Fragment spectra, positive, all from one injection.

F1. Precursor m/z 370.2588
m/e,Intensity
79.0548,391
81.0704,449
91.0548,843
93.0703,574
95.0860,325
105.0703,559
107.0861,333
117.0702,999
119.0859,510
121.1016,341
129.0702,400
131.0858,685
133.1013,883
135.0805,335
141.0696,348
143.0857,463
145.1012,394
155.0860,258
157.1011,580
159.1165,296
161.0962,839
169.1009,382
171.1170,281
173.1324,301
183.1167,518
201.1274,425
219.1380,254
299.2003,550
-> Ion C20H36NO5+, likely [M+NH4]+ of C20H32O5; structure open. (p = 0.98). RT 7.7 min.
Peaks:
m/z 299.2003 C20H27O2+ (loss of H9NO3)
m/z 201.1274 C14H17O+ (loss of C6H19NO4)
m/z 183.1167 C14H15+ (loss of C6H21NO5)
m/z 173.1324 C13H17+ (loss of C7H19NO5)
m/z 171.1170 C13H15+ (loss of C7H21NO5)
m/z 169.1009 C13H13+
m/z 161.0962 C11H13O+
m/z 159.1165 C12H15+
m/z 157.1011 C12H13+
m/z 155.0860 C12H11+
m/z 145.1012 C11H13+
m/z 143.0857 C11H11+
m/z 141.0696 C11H9+
m/z 135.0805 C9H11O+
m/z 133.1013 C10H13+
m/z 131.0858 C10H11+
m/z 129.0702 C10H9+
m/z 121.1016 C9H13+
m/z 119.0859 C9H11+
m/z 117.0702 C9H9+
m/z 107.0861 C8H11+
m/z 105.0703 C8H9+
m/z 95.0860 C7H11+
m/z 93.0703 C7H9+
m/z 91.0548 C7H7+
m/z 81.0704 C6H9+
m/z 79.0548 C6H7+

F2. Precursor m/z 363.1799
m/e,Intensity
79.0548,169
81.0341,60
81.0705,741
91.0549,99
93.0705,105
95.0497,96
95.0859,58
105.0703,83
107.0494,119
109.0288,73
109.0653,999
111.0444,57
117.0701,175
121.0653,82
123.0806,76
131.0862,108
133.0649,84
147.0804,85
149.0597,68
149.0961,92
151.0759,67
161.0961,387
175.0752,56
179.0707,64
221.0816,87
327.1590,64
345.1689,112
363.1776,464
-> Ion C20H27O6+, likely [M+H]+ of C20H26O6; structure open. (p = 0.73). RT 7.1 min.
Peaks:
m/z 363.1776 C20H27O6+ precursor
m/z 327.1590 C20H23O4+ (loss of 2 H2O)
m/z 221.0816 C12H13O4+ (loss of C8H14O2)
m/z 179.0707 C10H11O3+ (loss of C10H16O3)
m/z 175.0752 C11H11O2+ (loss of C9H16O4)
m/z 161.0961 C11H13O+
m/z 151.0759 C9H11O2+
m/z 149.0961 C10H13O+
m/z 149.0597 C9H9O2+
m/z 147.0804 C10H11O+
m/z 133.0649 C9H9O+
m/z 131.0862 C10H11+
m/z 123.0806 C8H11O+
m/z 121.0653 C8H9O+
m/z 117.0701 C9H9+
m/z 111.0444 C6H7O2+
m/z 109.0653 C7H9O+
m/z 109.0288 C6H5O2+
m/z 107.0494 C7H7O+
m/z 105.0703 C8H9+
m/z 95.0859 C7H11+
m/z 95.0497 C6H7O+
m/z 93.0705 C7H9+
m/z 91.0549 C7H7+
m/z 81.0705 C6H9+
m/z 81.0341 C5H5O+
m/z 79.0548 C6H7+

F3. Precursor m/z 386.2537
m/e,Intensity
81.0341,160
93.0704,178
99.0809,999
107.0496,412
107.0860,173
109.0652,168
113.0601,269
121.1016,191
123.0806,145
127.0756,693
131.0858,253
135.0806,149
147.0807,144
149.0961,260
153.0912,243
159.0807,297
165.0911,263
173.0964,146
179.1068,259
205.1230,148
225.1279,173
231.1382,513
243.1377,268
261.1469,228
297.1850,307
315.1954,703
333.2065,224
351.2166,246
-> Ion C20H36NO6+, likely [M+NH4]+ of C20H32O6; structure open. (p = 0.96). RT 7.1 min.
Peaks:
m/z 351.2166 C20H31O5+ (loss of H2O + NH3)
m/z 333.2065 C20H29O4+ (loss of 2 H2O + NH3)
m/z 315.1954 C20H27O3+ (loss of H9NO3)
m/z 297.1850 C20H25O2+ (loss of H11NO4)
m/z 205.1230 C13H17O2+ (loss of C7H19NO4)
m/z 179.1068 C11H15O2+
m/z 173.0964 C12H13O+
m/z 165.0911 C10H13O2+
m/z 159.0807 C11H11O+
m/z 153.0912 C9H13O2+
m/z 149.0961 C10H13O+
m/z 147.0807 C10H11O+
m/z 135.0806 C9H11O+
m/z 131.0858 C10H11+
m/z 127.0756 C7H11O2+
m/z 123.0806 C8H11O+
m/z 121.1016 C9H13+
m/z 113.0601 C6H9O2+
m/z 109.0652 C7H9O+
m/z 107.0860 C8H11+
m/z 107.0496 C7H7O+
m/z 99.0809 C6H11O+
m/z 93.0704 C7H9+
m/z 81.0341 C5H5O+

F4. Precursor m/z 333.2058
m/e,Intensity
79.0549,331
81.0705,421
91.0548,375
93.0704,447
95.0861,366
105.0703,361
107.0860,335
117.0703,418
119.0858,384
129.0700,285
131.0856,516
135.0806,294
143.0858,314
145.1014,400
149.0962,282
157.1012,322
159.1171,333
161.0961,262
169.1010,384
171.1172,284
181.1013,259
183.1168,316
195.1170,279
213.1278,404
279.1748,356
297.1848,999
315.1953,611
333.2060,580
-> Ion formula C20H29O4+; adduct and structure open. (p = 1.00). RT 7.4 min.
Peaks:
m/z 333.2060 C20H29O4+ precursor
m/z 315.1953 C20H27O3+ (loss of H2O)
m/z 297.1848 C20H25O2+ (loss of 2 H2O)
m/z 279.1748 C20H23O+ (loss of 3 H2O)
m/z 213.1278 C15H17O+ (loss of C5H12O3)
m/z 183.1168 C14H15+ (loss of C6H14O4)
m/z 181.1013 C14H13+ (loss of C6H16O4)
m/z 171.1172 C13H15+ (loss of C7H14O4)
m/z 169.1010 C13H13+ (loss of C7H16O4)
m/z 161.0961 C11H13O+ (loss of C9H16O3)
m/z 159.1171 C12H15+ (loss of C8H14O4)
m/z 157.1012 C12H13+ (loss of C8H16O4)
m/z 149.0962 C10H13O+ (loss of C10H16O3)
m/z 145.1014 C11H13+ (loss of C9H16O4)
m/z 143.0858 C11H11+ (loss of C9H18O4)
m/z 135.0806 C9H11O+ (loss of C11H18O3)
m/z 131.0856 C10H11+
m/z 129.0700 C10H9+
m/z 119.0858 C9H11+
m/z 117.0703 C9H9+
m/z 107.0860 C8H11+
m/z 105.0703 C8H9+
m/z 95.0861 C7H11+
m/z 93.0704 C7H9+
m/z 91.0548 C7H7+
m/z 81.0705 C6H9+
m/z 79.0549 C6H7+

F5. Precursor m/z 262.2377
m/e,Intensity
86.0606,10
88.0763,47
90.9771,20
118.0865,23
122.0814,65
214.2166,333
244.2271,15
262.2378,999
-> Ion C14H32NO3+, likely [M+H]+ of C14H31NO3; structure open. (p = 0.81). RT 7.5 min.
Peaks:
m/z 262.2378 C14H32NO3+ precursor
m/z 244.2271 C14H30NO2+ (loss of H2O)
m/z 214.2166 C13H28NO+ (loss of CH4O2)
m/z 122.0814 C4H12NO3+ (loss of C10H20)
m/z 118.0865 C5H12NO2+ (loss of C9H20O)
m/z 88.0763 C4H10NO+ (loss of C10H22O2)
Possible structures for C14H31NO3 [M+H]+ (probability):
N,N-bis(2-hydroxyethyl)decan-1-amine oxide, CCCCCCCCCC[N+]([O-])(CCO)CCO, p=0.35
none of these, p=0.65

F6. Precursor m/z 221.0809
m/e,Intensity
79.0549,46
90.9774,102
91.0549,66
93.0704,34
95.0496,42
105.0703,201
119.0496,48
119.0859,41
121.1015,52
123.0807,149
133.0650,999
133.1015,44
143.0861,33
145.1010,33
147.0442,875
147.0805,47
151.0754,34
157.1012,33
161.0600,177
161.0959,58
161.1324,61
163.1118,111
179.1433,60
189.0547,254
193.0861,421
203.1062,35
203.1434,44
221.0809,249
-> Ion formula C12H13O4+; adduct and structure open. (p = 1.00). RT 7.2 min.
Peaks:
m/z 221.0809 C12H13O4+ precursor
m/z 193.0861 C11H13O3+ (loss of CO)
m/z 189.0547 C11H9O3+ (loss of CH4O)
m/z 161.0600 C10H9O2+ (loss of C2H4O2)
m/z 147.0805 C10H11O+ (loss of C2H2O3)
m/z 147.0442 C9H7O2+ (loss of C3H6O2)
m/z 133.1015 C10H13+ (loss of C2O4)
m/z 133.0650 C9H9O+ (loss of C3H4O3)
m/z 123.0807 C8H11O+ (loss of C4H2O3)
m/z 121.1015 C9H13+ (loss of C3O4)
m/z 119.0859 C9H11+ (loss of C3H2O4)
m/z 119.0496 C8H7O+ (loss of C4H6O3)
m/z 105.0703 C8H9+ (loss of C4H4O4)
m/z 95.0496 C6H7O+ (loss of C6H6O3)
m/z 91.0549 C7H7+ (loss of C5H6O4)
m/z 79.0549 C6H7+ (loss of C6H6O4)

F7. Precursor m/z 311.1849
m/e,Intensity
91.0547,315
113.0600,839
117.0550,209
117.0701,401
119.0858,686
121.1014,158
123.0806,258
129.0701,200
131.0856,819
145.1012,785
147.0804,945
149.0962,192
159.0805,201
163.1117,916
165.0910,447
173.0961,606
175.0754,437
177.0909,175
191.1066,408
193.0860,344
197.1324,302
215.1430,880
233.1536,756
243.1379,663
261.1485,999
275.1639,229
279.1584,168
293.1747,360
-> Ion formula C17H27O5+; adduct and structure open. (p = 1.00). RT 7.0 min.
Peaks:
m/z 293.1747 C17H25O4+ (loss of H2O)
m/z 275.1639 C17H23O3+ (loss of 2 H2O)
m/z 261.1485 C16H21O3+ (loss of CH6O2)
m/z 243.1379 C16H19O2+ (loss of CH8O3)
m/z 233.1536 C15H21O2+ (loss of C2H6O3)
m/z 215.1430 C15H19O+ (loss of C2H8O4)
m/z 197.1324 C15H17+ (loss of C2H10O5)
m/z 193.0860 C11H13O3+ (loss of C6H14O2)
m/z 191.1066 C12H15O2+ (loss of C5H12O3)
m/z 177.0909 C11H13O2+ (loss of C6H14O3)
m/z 165.0910 C10H13O2+ (loss of C7H14O3)
m/z 163.1117 C11H15O+ (loss of C6H12O4)
m/z 159.0805 C11H11O+ (loss of C6H16O4)
m/z 149.0962 C10H13O+ (loss of C7H14O4)
m/z 147.0804 C10H11O+ (loss of C7H16O4)
m/z 145.1012 C11H13+ (loss of C6H14O5)
m/z 131.0856 C10H11+ (loss of C7H16O5)
m/z 129.0701 C10H9+ (loss of C7H18O5)
m/z 123.0806 C8H11O+ (loss of C9H16O4)
m/z 121.1014 C9H13+ (loss of C8H14O5)
m/z 119.0858 C9H11+ (loss of C8H16O5)
m/z 117.0701 C9H9+ (loss of C8H18O5)
m/z 117.0550 C5H9O3+ (loss of C12H18O2)
m/z 113.0600 C6H9O2+ (loss of C11H18O3)
m/z 91.0547 C7H7+

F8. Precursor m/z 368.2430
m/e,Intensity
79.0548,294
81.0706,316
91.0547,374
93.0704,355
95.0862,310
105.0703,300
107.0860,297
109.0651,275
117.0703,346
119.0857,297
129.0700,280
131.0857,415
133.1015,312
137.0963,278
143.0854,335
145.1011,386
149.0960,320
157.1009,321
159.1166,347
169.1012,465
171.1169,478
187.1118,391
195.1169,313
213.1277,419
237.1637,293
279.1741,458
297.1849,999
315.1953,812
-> Ion C20H34NO5+, likely [M+NH4]+ of C20H30O5; structure open. (p = 0.98). RT 7.4 min.
Peaks:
m/z 315.1953 C20H27O3+ (loss of 2 H2O + NH3)
m/z 297.1849 C20H25O2+ (loss of H9NO3)
m/z 279.1741 C20H23O+ (loss of H11NO4)
m/z 237.1637 C18H21+ (loss of C2H13NO5)
m/z 195.1169 C15H15+ (loss of C5H19NO5)
m/z 187.1118 C13H15O+ (loss of C7H19NO4)
m/z 171.1169 C13H15+ (loss of C7H19NO5)
m/z 169.1012 C13H13+ (loss of C7H21NO5)
m/z 159.1166 C12H15+
m/z 157.1009 C12H13+
m/z 149.0960 C10H13O+
m/z 145.1011 C11H13+
m/z 143.0854 C11H11+
m/z 137.0963 C9H13O+
m/z 133.1015 C10H13+
m/z 131.0857 C10H11+
m/z 129.0700 C10H9+
m/z 119.0857 C9H11+
m/z 117.0703 C9H9+
m/z 109.0651 C7H9O+
m/z 107.0860 C8H11+
m/z 105.0703 C8H9+
m/z 95.0862 C7H11+
m/z 93.0704 C7H9+
m/z 91.0547 C7H7+
m/z 81.0706 C6H9+
m/z 79.0548 C6H7+
Possible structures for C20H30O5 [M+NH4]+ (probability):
TXA3, CCC=CCC(O)C=CC1OC2CC(O2)C1CC=CCCCC(=O)O, p=0.19
none of these, p=0.81

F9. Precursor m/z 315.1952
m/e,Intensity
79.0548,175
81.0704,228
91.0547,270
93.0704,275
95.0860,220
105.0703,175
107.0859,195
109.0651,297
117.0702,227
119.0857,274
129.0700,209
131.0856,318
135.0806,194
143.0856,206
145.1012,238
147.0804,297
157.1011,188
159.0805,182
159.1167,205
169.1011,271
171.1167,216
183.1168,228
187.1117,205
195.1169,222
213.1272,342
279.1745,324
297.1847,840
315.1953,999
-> Ion formula C20H27O3+; adduct and structure open. (p = 1.00). RT 7.0 min.
Peaks:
m/z 315.1953 C20H27O3+ precursor
m/z 297.1847 C20H25O2+ (loss of H2O)
m/z 279.1745 C20H23O+ (loss of 2 H2O)
m/z 213.1272 C15H17O+ (loss of C5H10O2)
m/z 195.1169 C15H15+ (loss of C5H12O3)
m/z 187.1117 C13H15O+ (loss of C7H12O2)
m/z 183.1168 C14H15+ (loss of C6H12O3)
m/z 171.1167 C13H15+ (loss of C7H12O3)
m/z 169.1011 C13H13+ (loss of C7H14O3)
m/z 159.1167 C12H15+ (loss of C8H12O3)
m/z 159.0805 C11H11O+ (loss of C9H16O2)
m/z 157.1011 C12H13+ (loss of C8H14O3)
m/z 147.0804 C10H11O+ (loss of C10H16O2)
m/z 145.1012 C11H13+ (loss of C9H14O3)
m/z 143.0856 C11H11+ (loss of C9H16O3)
m/z 135.0806 C9H11O+ (loss of C11H16O2)
m/z 131.0856 C10H11+ (loss of C10H16O3)
m/z 129.0700 C10H9+ (loss of C10H18O3)
m/z 119.0857 C9H11+ (loss of C11H16O3)
m/z 117.0702 C9H9+ (loss of C11H18O3)
m/z 109.0651 C7H9O+
m/z 107.0859 C8H11+
m/z 105.0703 C8H9+
m/z 95.0860 C7H11+
m/z 93.0704 C7H9+
m/z 91.0547 C7H7+
m/z 81.0704 C6H9+
m/z 79.0548 C6H7+

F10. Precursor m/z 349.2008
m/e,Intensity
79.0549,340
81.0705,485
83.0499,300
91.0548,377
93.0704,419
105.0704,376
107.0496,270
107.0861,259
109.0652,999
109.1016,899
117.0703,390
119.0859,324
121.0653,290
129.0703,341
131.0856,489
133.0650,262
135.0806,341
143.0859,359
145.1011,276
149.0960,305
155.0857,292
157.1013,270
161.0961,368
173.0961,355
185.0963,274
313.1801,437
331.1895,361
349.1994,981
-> Unknown. RT 7.3 min.

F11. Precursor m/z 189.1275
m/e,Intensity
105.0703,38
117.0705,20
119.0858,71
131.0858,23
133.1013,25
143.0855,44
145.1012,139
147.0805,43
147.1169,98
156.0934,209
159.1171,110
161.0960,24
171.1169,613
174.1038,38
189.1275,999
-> Ion formula C13H17O+; adduct and structure open. (p = 1.00). RT 7.2 min.
Peaks:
m/z 189.1275 C13H17O+ precursor
m/z 171.1169 C13H15+ (loss of H2O)
m/z 159.1171 C12H15+ (loss of CH2O)
m/z 156.0934 C12H12+•
m/z 147.1169 C11H15+ (loss of C2H2O)
m/z 147.0805 C10H11O+ (loss of C3H6)
m/z 145.1012 C11H13+ (loss of C2H4O)
m/z 143.0855 C11H11+ (loss of C2H6O)
m/z 133.1013 C10H13+ (loss of C3H4O)
m/z 119.0858 C9H11+ (loss of C4H6O)
m/z 105.0703 C8H9+ (loss of C5H8O)

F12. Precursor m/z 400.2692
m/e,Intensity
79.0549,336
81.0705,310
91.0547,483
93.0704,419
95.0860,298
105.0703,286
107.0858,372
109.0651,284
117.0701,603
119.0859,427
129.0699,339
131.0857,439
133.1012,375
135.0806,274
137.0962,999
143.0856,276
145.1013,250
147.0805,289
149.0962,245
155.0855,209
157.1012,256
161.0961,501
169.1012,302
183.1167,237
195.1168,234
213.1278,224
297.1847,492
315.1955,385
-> Ion C21H38NO6+, likely [M+NH4]+ of C21H34O6; structure open. (p = 0.99). RT 7.1 min.
Peaks:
m/z 315.1955 C20H27O3+ (loss of CH11NO3)
m/z 297.1847 C20H25O2+ (loss of CH13NO4)
m/z 213.1278 C15H17O+ (loss of C6H21NO5)
m/z 195.1168 C15H15+
m/z 183.1167 C14H15+
m/z 169.1012 C13H13+
m/z 161.0961 C11H13O+
m/z 157.1012 C12H13+
m/z 155.0855 C12H11+
m/z 149.0962 C10H13O+
m/z 147.0805 C10H11O+
m/z 145.1013 C11H13+
m/z 143.0856 C11H11+
m/z 137.0962 C9H13O+
m/z 135.0806 C9H11O+
m/z 133.1012 C10H13+
m/z 131.0857 C10H11+
m/z 129.0699 C10H9+
m/z 119.0859 C9H11+
m/z 117.0701 C9H9+
m/z 109.0651 C7H9O+
m/z 107.0858 C8H11+
m/z 105.0703 C8H9+
m/z 95.0860 C7H11+
m/z 93.0704 C7H9+
m/z 91.0547 C7H7+
m/z 81.0705 C6H9+
m/z 79.0549 C6H7+

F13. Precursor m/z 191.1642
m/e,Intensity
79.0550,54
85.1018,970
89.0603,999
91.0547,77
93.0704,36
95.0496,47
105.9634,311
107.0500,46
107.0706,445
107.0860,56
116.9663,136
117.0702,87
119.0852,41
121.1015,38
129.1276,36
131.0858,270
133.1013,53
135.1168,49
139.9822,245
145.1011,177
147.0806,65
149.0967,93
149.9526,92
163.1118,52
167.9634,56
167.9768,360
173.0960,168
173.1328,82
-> Ion C10H23O3+, likely [M+H]+ of C10H22O3; structure open. (p = 0.93). RT 7.5 min.
Peaks:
m/z 107.0860 C8H11+ (loss of C2H12O3)
m/z 107.0706 C4H11O3+ (loss of C6H12)
m/z 89.0603 C4H9O2+ (loss of C6H14O)
m/z 85.1018 C6H13+ (loss of C4H10O3)
m/z 79.0550 C6H7+ (loss of C4H16O3)
Possible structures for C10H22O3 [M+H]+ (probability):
2-[2-(Hexyloxy)ethoxy]ethanol, CCCCCCOCCOCCO, p=0.27
2-[2-(3-methylpentoxy)ethoxy]ethanol, CCC(C)CCOCCOCCO, p=0.04
none of these, p=0.69

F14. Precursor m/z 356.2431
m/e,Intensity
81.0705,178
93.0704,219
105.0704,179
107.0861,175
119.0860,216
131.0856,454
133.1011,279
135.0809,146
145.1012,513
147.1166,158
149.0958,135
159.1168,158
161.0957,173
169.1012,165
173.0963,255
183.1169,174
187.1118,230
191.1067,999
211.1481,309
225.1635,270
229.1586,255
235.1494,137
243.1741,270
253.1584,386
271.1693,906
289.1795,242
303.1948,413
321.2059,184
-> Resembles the [M+NH4]+ spectrum of 2-(hydroxymethyl)-3-(3-methoxy-3-oxopropyl)deca-4,6-dienoic acid (CCCC=CC=CC(CCC(=O)OC)C(CO)C(=O)O, m/z 302.1962); the precursor differs by +C4H6. Formula C19H30O5, [M+NH4]+. The scaffold is a hypothesis. RT 7.8 min.
Peaks:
m/z 321.2059 C19H29O4+ (loss of H2O + NH3)
m/z 289.1795 C18H25O3+ (loss of CH9NO2)
m/z 271.1693 C18H23O2+ (loss of CH11NO3)
m/z 253.1584 C18H21O+ (loss of CH13NO4)
m/z 243.1741 C17H23O+ (loss of C2H11NO4)
m/z 229.1586 C16H21O+ (loss of C3H13NO4)
m/z 225.1635 C17H21+ (loss of C2H13NO5)
m/z 211.1481 C16H19+ (loss of C3H15NO5)
m/z 187.1118 C13H15O+ (loss of C6H19NO4)
m/z 183.1169 C14H15+ (loss of C5H19NO5)
m/z 173.0963 C12H13O+ (loss of C7H21NO4)
m/z 161.0957 C11H13O+ (loss of C8H21NO4)
m/z 159.1168 C12H15+ (loss of C7H19NO5)
m/z 147.1166 C11H15+
m/z 145.1012 C11H13+
m/z 135.0809 C9H11O+
m/z 133.1011 C10H13+
m/z 131.0856 C10H11+
m/z 119.0860 C9H11+
m/z 107.0861 C8H11+
m/z 105.0704 C8H9+
m/z 93.0704 C7H9+
m/z 81.0705 C6H9+

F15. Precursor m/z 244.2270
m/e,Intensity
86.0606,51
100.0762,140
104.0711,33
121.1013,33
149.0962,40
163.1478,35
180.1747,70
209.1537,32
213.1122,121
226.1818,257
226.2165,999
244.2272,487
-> Ion C14H30NO2+, likely [M+H]+ of C14H29NO2; structure open. (p = 0.83). RT 7.6 min.
Peaks:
m/z 244.2272 C14H30NO2+ precursor
m/z 226.2165 C14H28NO+ (loss of H2O)
m/z 180.1747 C12H22N+ (loss of C2H8O2)
m/z 100.0762 C5H10NO+ (loss of C9H20O)
m/z 86.0606 C4H8NO+ (loss of C10H22O)

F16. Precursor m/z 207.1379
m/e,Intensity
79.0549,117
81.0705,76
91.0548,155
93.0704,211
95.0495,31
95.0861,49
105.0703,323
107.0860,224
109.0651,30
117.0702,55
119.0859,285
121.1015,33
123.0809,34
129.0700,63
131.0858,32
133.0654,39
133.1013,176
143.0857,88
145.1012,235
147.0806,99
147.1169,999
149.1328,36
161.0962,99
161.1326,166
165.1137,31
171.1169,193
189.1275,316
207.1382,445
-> Ion formula C13H19O2+; adduct and structure open. (p = 1.00). RT 7.4 min.
Peaks:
m/z 207.1382 C13H19O2+ precursor
m/z 189.1275 C13H17O+ (loss of H2O)
m/z 171.1169 C13H15+ (loss of 2 H2O)
m/z 161.1326 C12H17+ (loss of CH2O2)
m/z 161.0962 C11H13O+ (loss of C2H6O)
m/z 147.1169 C11H15+ (loss of C2H4O2)
m/z 147.0806 C10H11O+ (loss of C3H8O)
m/z 145.1012 C11H13+ (loss of C2H6O2)
m/z 143.0857 C11H11+ (loss of C2H8O2)
m/z 133.1013 C10H13+ (loss of C3H6O2)
m/z 129.0700 C10H9+ (loss of C3H10O2)
m/z 119.0859 C9H11+ (loss of C4H8O2)
m/z 117.0702 C9H9+ (loss of C4H10O2)
m/z 107.0860 C8H11+ (loss of C5H8O2)
m/z 105.0703 C8H9+ (loss of C5H10O2)
m/z 95.0861 C7H11+ (loss of C6H8O2)
m/z 93.0704 C7H9+ (loss of C6H10O2)
m/z 91.0548 C7H7+ (loss of C6H12O2)
m/z 81.0705 C6H9+ (loss of C7H10O2)
m/z 79.0549 C6H7+ (loss of C7H12O2)

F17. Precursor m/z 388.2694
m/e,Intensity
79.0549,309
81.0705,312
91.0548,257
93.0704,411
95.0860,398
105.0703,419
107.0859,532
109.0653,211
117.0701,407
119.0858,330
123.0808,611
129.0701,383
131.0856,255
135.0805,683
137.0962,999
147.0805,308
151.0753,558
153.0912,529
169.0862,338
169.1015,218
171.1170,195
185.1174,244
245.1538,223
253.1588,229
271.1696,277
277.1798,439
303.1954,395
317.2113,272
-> Ion C20H38NO6+, likely [M+NH4]+ of C20H34O6; structure open. (p = 0.94). RT 7.5 min.
Peaks:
m/z 317.2113 C20H29O3+ (loss of H9NO3)
m/z 303.1954 C19H27O3+ (loss of CH11NO3)
m/z 277.1798 C17H25O3+ (loss of C3H13NO3)
m/z 271.1696 C18H23O2+ (loss of C2H15NO4)
m/z 185.1174 C10H17O3+
m/z 171.1170 C13H15+
m/z 169.1015 C13H13+
m/z 169.0862 C9H13O3+
m/z 153.0912 C9H13O2+
m/z 151.0753 C9H11O2+
m/z 147.0805 C10H11O+
m/z 137.0962 C9H13O+
m/z 135.0805 C9H11O+
m/z 131.0856 C10H11+
m/z 129.0701 C10H9+
m/z 123.0808 C8H11O+
m/z 119.0858 C9H11+
m/z 117.0701 C9H9+
m/z 109.0653 C7H9O+
m/z 107.0859 C8H11+
m/z 105.0703 C8H9+
m/z 95.0860 C7H11+
m/z 93.0704 C7H9+
m/z 91.0548 C7H7+
m/z 81.0705 C6H9+
m/z 79.0549 C6H7+

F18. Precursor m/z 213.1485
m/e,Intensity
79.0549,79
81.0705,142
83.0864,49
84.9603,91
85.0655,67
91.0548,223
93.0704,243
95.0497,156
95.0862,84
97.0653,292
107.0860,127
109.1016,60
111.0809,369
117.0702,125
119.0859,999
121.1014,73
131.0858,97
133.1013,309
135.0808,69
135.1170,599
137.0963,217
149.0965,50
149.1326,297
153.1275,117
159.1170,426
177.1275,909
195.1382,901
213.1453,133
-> Ion C12H21O3+, likely [M+H]+ of C12H20O3; structure open. (p = 0.88). RT 7.2 min.
Peaks:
m/z 195.1382 C12H19O2+ (loss of H2O)
m/z 177.1275 C12H17O+ (loss of 2 H2O)
m/z 159.1170 C12H15+ (loss of 3 H2O)
m/z 153.1275 C10H17O+ (loss of C2H4O2)
m/z 149.1326 C11H17+ (loss of CH2O2 + H2O)
m/z 149.0965 C10H13O+ (loss of C2H8O2)
m/z 137.0963 C9H13O+ (loss of C3H8O2)
m/z 135.1170 C10H15+ (loss of C2H6O3)
m/z 135.0808 C9H11O+ (loss of C3H10O2)
m/z 133.1013 C10H13+ (loss of C2H8O3)
m/z 131.0858 C10H11+ (loss of C2H10O3)
m/z 121.1014 C9H13+ (loss of C3H8O3)
m/z 119.0859 C9H11+ (loss of C3H10O3)
m/z 117.0702 C9H9+ (loss of C3H12O3)
m/z 111.0809 C7H11O+ (loss of C5H10O2)
m/z 109.1016 C8H13+ (loss of C4H8O3)
m/z 107.0860 C8H11+ (loss of C4H10O3)
m/z 97.0653 C6H9O+ (loss of C6H12O2)
m/z 95.0862 C7H11+ (loss of C5H10O3)
m/z 95.0497 C6H7O+ (loss of C6H14O2)
m/z 93.0704 C7H9+ (loss of C5H12O3)
m/z 91.0548 C7H7+ (loss of C5H14O3)
m/z 85.0655 C5H9O+ (loss of C7H12O2)
m/z 83.0864 C6H11+ (loss of C6H10O3)
m/z 81.0705 C6H9+ (loss of C6H12O3)
m/z 79.0549 C6H7+ (loss of C6H14O3)

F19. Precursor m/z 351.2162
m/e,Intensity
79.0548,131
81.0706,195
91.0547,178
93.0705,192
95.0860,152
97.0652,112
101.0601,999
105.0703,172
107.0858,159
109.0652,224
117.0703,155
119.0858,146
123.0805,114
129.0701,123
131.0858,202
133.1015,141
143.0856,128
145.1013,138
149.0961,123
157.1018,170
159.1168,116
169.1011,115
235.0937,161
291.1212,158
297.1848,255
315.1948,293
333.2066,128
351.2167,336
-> Ion formula C20H31O5+; adduct and structure open. Another ion of the same compound would help confirm this. (p = 0.94). RT 7.0 min.
Peaks:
m/z 351.2167 C20H31O5+ precursor
m/z 333.2066 C20H29O4+ (loss of H2O)
m/z 297.1848 C20H25O2+ (loss of 3 H2O)
m/z 169.1011 C13H13+ (loss of C7H18O5)
m/z 159.1168 C12H15+ (loss of C8H16O5)
m/z 157.1018 C12H13+ (loss of C8H18O5)
m/z 149.0961 C10H13O+
m/z 145.1013 C11H13+
m/z 143.0856 C11H11+
m/z 133.1015 C10H13+
m/z 131.0858 C10H11+
m/z 129.0701 C10H9+
m/z 123.0805 C8H11O+
m/z 119.0858 C9H11+
m/z 117.0703 C9H9+
m/z 109.0652 C7H9O+
m/z 107.0858 C8H11+
m/z 105.0703 C8H9+
m/z 101.0601 C5H9O2+
m/z 97.0652 C6H9O+
m/z 95.0860 C7H11+
m/z 93.0705 C7H9+
m/z 91.0547 C7H7+
m/z 81.0706 C6H9+
m/z 79.0548 C6H7+

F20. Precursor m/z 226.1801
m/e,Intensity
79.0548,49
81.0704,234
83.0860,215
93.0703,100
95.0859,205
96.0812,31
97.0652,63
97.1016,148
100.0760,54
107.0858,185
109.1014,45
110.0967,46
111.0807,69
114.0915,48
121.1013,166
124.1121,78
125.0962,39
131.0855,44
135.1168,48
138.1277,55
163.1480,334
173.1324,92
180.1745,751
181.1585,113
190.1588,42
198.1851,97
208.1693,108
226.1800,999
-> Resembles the [M+H-H2O]+ spectrum of Brassylic acid (O=C(O)CCCCCCCCCCCC(=O)O, m/z 227.1642); the precursor differs by +HN -O. Ion formula C13H24NO2+. Reads as O replaced by NH (such as acid to amide). The formula is firmer than the structure. RT 7.4 min.
Peaks:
m/z 226.1800 C13H24NO2+ precursor
m/z 208.1693 C13H22NO+ (loss of H2O)
m/z 190.1588 C13H20N+ (loss of 2 H2O)
m/z 181.1585 C12H21O+ (loss of CH3NO)
m/z 180.1745 C12H22N+ (loss of CH2O2)
m/z 173.1324 C13H17+ (loss of 2 H2O + NH3)
m/z 163.1480 C12H19+ (loss of CH5NO2)
m/z 138.1277 C9H16N+ (loss of C4H8O2)
m/z 135.1168 C10H15+ (loss of C3H9NO2)
m/z 131.0855 C10H11+ (loss of C3H13NO2)
m/z 125.0962 C8H13O+ (loss of C5H11NO)
m/z 124.1121 C8H14N+ (loss of C5H10O2)
m/z 121.1013 C9H13+ (loss of C4H11NO2)
m/z 114.0915 C6H12NO+ (loss of C7H12O)
m/z 111.0807 C7H11O+ (loss of C6H13NO)
m/z 110.0967 C7H12N+ (loss of C6H12O2)
m/z 109.1014 C8H13+ (loss of C5H11NO2)
m/z 107.0858 C8H11+ (loss of C5H13NO2)
m/z 100.0760 C5H10NO+ (loss of C8H14O)
m/z 97.1016 C7H13+ (loss of C6H11NO2)
m/z 97.0652 C6H9O+ (loss of C7H15NO)
m/z 96.0812 C6H10N+ (loss of C7H14O2)
m/z 95.0859 C7H11+ (loss of C6H13NO2)
m/z 93.0703 C7H9+ (loss of C6H15NO2)
m/z 83.0860 C6H11+ (loss of C7H13NO2)
m/z 81.0704 C6H9+ (loss of C7H15NO2)
m/z 79.0548 C6H7+ (loss of C7H17NO2)

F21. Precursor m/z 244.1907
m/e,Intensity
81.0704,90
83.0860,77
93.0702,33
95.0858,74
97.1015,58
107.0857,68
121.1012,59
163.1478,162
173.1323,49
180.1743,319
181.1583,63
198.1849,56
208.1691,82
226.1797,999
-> Ion C13H26NO3+, likely [M+H]+ of C13H25NO3; structure open. (p = 0.99). RT 7.4 min.
Peaks:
m/z 226.1797 C13H24NO2+ (loss of H2O)
m/z 208.1691 C13H22NO+ (loss of 2 H2O)
m/z 198.1849 C12H24NO+ (loss of CH2O2)
m/z 181.1583 C12H21O+ (loss of CH5NO2)
m/z 180.1743 C12H22N+ (loss of CH2O2 + H2O)
m/z 173.1323 C13H17+ (loss of H9NO3)
m/z 163.1478 C12H19+ (loss of CH7NO3)
m/z 121.1012 C9H13+ (loss of C4H13NO3)
m/z 107.0857 C8H11+ (loss of C5H15NO3)
m/z 97.1015 C7H13+ (loss of C6H13NO3)
m/z 95.0858 C7H11+ (loss of C6H15NO3)
m/z 83.0860 C6H11+ (loss of C7H15NO3)
m/z 81.0704 C6H9+ (loss of C7H17NO3)
Possible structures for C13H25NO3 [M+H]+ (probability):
13-amino-13-oxotridecanoic acid, NC(=O)CCCCCCCCCCCC(=O)O (in silico), p=0.21
none of these, p=0.79

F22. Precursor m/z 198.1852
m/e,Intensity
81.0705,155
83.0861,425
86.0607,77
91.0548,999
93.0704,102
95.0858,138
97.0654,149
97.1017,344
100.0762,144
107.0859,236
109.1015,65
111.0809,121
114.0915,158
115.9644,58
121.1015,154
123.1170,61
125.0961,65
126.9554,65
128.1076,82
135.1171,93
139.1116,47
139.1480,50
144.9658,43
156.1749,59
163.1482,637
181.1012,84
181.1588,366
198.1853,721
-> Ion formula C12H24NO+; adduct and structure open. (p = 1.00). RT 7.4 min.
Peaks:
m/z 198.1853 C12H24NO+ precursor
m/z 181.1588 C12H21O+ (loss of NH3)
m/z 163.1482 C12H19+ (loss of H2O + NH3)
m/z 156.1749 C10H22N+ (loss of C2H2O)
m/z 139.1480 C10H19+ (loss of C2H5NO)
m/z 139.1116 C9H15O+ (loss of C3H9N)
m/z 135.1171 C10H15+ (loss of C2H9NO)
m/z 128.1076 C7H14NO+ (loss of C5H10)
m/z 125.0961 C8H13O+ (loss of C4H11N)
m/z 123.1170 C9H15+ (loss of C3H9NO)
m/z 121.1015 C9H13+ (loss of C3H11NO)
m/z 114.0915 C6H12NO+ (loss of C6H12)
m/z 111.0809 C7H11O+ (loss of C5H13N)
m/z 109.1015 C8H13+ (loss of C4H11NO)
m/z 107.0859 C8H11+ (loss of C4H13NO)
m/z 100.0762 C5H10NO+ (loss of C7H14)
m/z 97.1017 C7H13+ (loss of C5H11NO)
m/z 97.0654 C6H9O+ (loss of C6H15N)
m/z 95.0858 C7H11+ (loss of C5H13NO)
m/z 93.0704 C7H9+ (loss of C5H15NO)
m/z 91.0548 C7H7+ (loss of C5H17NO)
m/z 86.0607 C4H8NO+ (loss of C8H16)
m/z 83.0861 C6H11+ (loss of C6H13NO)
m/z 81.0705 C6H9+ (loss of C6H15NO)

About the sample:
Species: Pseudo-nitzschia australis
Acquired on: Q Exactive
Study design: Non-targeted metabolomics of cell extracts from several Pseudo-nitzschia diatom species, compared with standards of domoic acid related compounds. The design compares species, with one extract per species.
Preparation in this study: Cells extracted with 20% MeOH; supernatants enriched and desalted by PPL solid phase extraction. Q Exactive, top5 DDA MS/MS, positive mode.
Extract: 20% methanol
Method: Q Exactive, positive mode, top5 DDA
Material: cell extract
Project: Pseudonitzschia Cell Extracts 191228
